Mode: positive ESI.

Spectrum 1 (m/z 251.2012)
- 81.070/13% "C6H9+"
- 95.086/17% "C7H11+"
- 107.086/15% "C8H11+"
- 109.102/20% "C8H13+"
- 137.133/11% "C10H17+"
- 191.180/100% "C14H23+ (loss of C2H4O2)"
- 192.184/15%
- 215.180/12% "C16H23+ (loss of 2 H2O)"
- 233.191/12% "C16H25O+ (loss of H2O)"
- 251.201/14% "C16H27O2+ precursor"
Call: Tentative: Sclareolide (C16H26O2, [M+H]+), CC1(C)CCCC2(C)C1CCC1(C)OC(=O)CC12, or a close isomer. Eluted at 15.8 min.

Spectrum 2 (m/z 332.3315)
- 91.054/63% "C7H7+"
- 92.058/5%
- 240.269/23% "C16H34N+ (loss of C7H8)"
- 241.272/4%
- 332.331/100% "C23H42N+ precursor"
Call: [M]+ of C23H42N: Benzyl-dimethyl-tetradecylammonium, CCCCCCCCCCCCCC[N+](C)(C)Cc1ccccc1, or an isomer much like it. Likely class: Benzene and substituted derivatives. Eluted at 16.3 min.
Candidates for C23H42N [M]+, with the chance of each: Benzyl-dimethyl-tetradecylammonium, CCCCCCCCCCCCCC[N+](C)(C)Cc1ccccc1, p=0.96; none of these, p=0.04

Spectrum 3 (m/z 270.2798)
- 71.086/2% "C5H11+"
- 102.092/4% "C5H12NO+"
- 158.154/24% "C9H20NO+"
- 159.158/2%
- 214.218/1% "C13H28NO+ (loss of C4H8)"
- 270.280/100% "C17H36NO+ precursor"
Call: C17H36NO+; most likely C17H35NO as [M+H]+. No structure assigned. Eluted at 17.0 min.
Candidates for C17H35NO [M+H]+, with the chance of each: N-octylnonanamide, CCCCCCCCNC(=O)CCCCCCCC, p=0.14; N-(2-ethylhexyl)-3,5,5-trimethylhexanamide, CCCCC(CC)CNC(=O)CC(C)CC(C)(C)C, p=0.09; 7-methyl-N-octyloctanamide, CCCCCCCCNC(=O)CCCCCC(C)C, p=0.06; none of these, p=0.71

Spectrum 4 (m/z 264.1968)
- 91.054/4% "C7H7+"
- 92.050/7% "C6H6N+"
- 120.045/84% "C7H6NO+"
- 121.048/9%
- 137.048/74% "C7H7NO2+•"
- 138.051/6%
- 152.071/100% "C8H10NO2+"
- 153.074/8%
- 264.197/84% "C16H26NO2+ precursor"
Call: C16H26NO2+; most likely C16H25NO2 as [M+H]+. No structure assigned. Eluted at 17.1 min.
Candidates for C16H25NO2 [M+H]+, with the chance of each: 2-ethylhexyl 4-(methylamino)benzoate, CCCCC(CC)COC(=O)c1ccc(NC)cc1, p=0.30; octan-2-yl 4-(methylamino)benzoate, CCCCCCC(C)OC(=O)c1ccc(NC)cc1, p=0.08; none of these, p=0.62

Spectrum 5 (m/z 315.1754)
- 91.055/66% "C7H7+"
- 92.058/4%
- 115.055/8% "C9H7+"
- 117.070/100% "C9H9+"
- 118.074/10%
- 313.215/6%
Call: Best ion formula, uncertain: C23H23O+. Eluted at 17.1 min.

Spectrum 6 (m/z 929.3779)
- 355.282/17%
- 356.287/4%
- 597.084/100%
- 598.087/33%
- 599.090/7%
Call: Not annotated. Eluted at 17.3 min.

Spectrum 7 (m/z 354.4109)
- 58.065/1% "C3H8N+"
- 186.222/1% "C12H28N+"
- 214.254/1% "C14H32N+"
- 354.411/100% "C24H52N+ precursor"
Call: Composition C24H52N+; not identified further. Likely class: Organonitrogen compounds. Eluted at 18.0 min.

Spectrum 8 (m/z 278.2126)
- 106.066/4% "C7H8N+"
- 134.061/26% "C8H8NO+"
- 150.056/33% "C8H8NO2+"
- 151.064/60% "C8H9NO2+•"
- 152.067/5%
- 166.087/81% "C9H12NO2+"
- 167.090/9%
- 278.213/100% "C17H28NO2+ precursor"
Call: Level 2: 2-Ethylhexyl 4-(dimethylamino)benzoate | C17H27NO2 | [M+H]+ | C(CC)CC(CC)COC(=O)c1ccc(N(C)C)cc1 Alternative with the same formula: Terbucarb (CNC(=O)Oc1c(C(C)(C)C)cc(C)cc1C(C)(C)C). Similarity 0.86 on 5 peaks. Eluted at 18.2 min.

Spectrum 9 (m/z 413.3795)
- 81.070/32% "C6H9+"
- 95.086/32% "C7H11+"
- 105.070/38% "C8H9+"
- 131.086/24% "C10H11+"
- 159.118/38% "C12H15+"
- 213.165/24% "C16H21+"
- 273.030/34%
- 395.369/100% "C29H47+ (loss of H2O)"
- 396.372/29%
- 413.379/57% "C29H49O+ precursor"
Call: Level 3: related to the [M+H-H2O]+ ion of 7alpha-Hydroxycholesterol, CC(C)CCCC(C)C1CCC2C3C(O)C=C4CC(O)CCC4(C)C3CCC12C, with +C2H4 (+28.0313 Da). That gives C29H49O+. The link is tentative. Eluted at 18.7 min.

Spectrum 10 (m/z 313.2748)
- 71.086/34% "C5H11+"
- 81.070/18% "C6H9+"
- 83.086/15% "C6H11+"
- 85.101/30% "C6H13+"
- 95.086/29% "C7H11+"
- 97.102/10% "C7H13+"
- 109.101/16% "C8H13+"
- 123.117/12% "C9H15+"
- 257.249/21% "C16H33O2+ (loss of C3H4O)"
- 313.275/100% "C19H37O3+ precursor"
Call: Composition C19H37O3+; not identified further. Likely class: Glycerolipids. Eluted at 18.7 min.

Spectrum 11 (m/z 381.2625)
- 157.012/4% "C4H6NaO5+"
- 269.137/65% "C12H22NaO5+"
- 270.140/11%
- 381.263/100% "C20H38NaO5+ precursor"
Call: C20H38NaO5+; most likely C20H38O5 as [M+Na]+. No structure assigned. Eluted at 18.7 min.

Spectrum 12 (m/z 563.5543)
- 69.070/8% "C5H9+"
- 83.086/8% "C6H11+"
- 97.102/6% "C7H13+"
- 247.244/16% "C18H31+"
- 265.255/21% "C18H33O+"
- 266.258/4%
- 282.281/100% "C18H36NO+"
- 283.284/18%
Call: Composition C36H71N2O2+; not identified further. Likely class: Fatty Acyls. Eluted at 19.0 min.

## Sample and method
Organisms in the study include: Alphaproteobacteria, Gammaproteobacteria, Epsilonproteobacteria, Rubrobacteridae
Instrument: maXis
Sample metadata: material: bacterial cells; extract: acetone extract of biomass; method: C18 reversed phase, positive ESI, maXis QToF
Data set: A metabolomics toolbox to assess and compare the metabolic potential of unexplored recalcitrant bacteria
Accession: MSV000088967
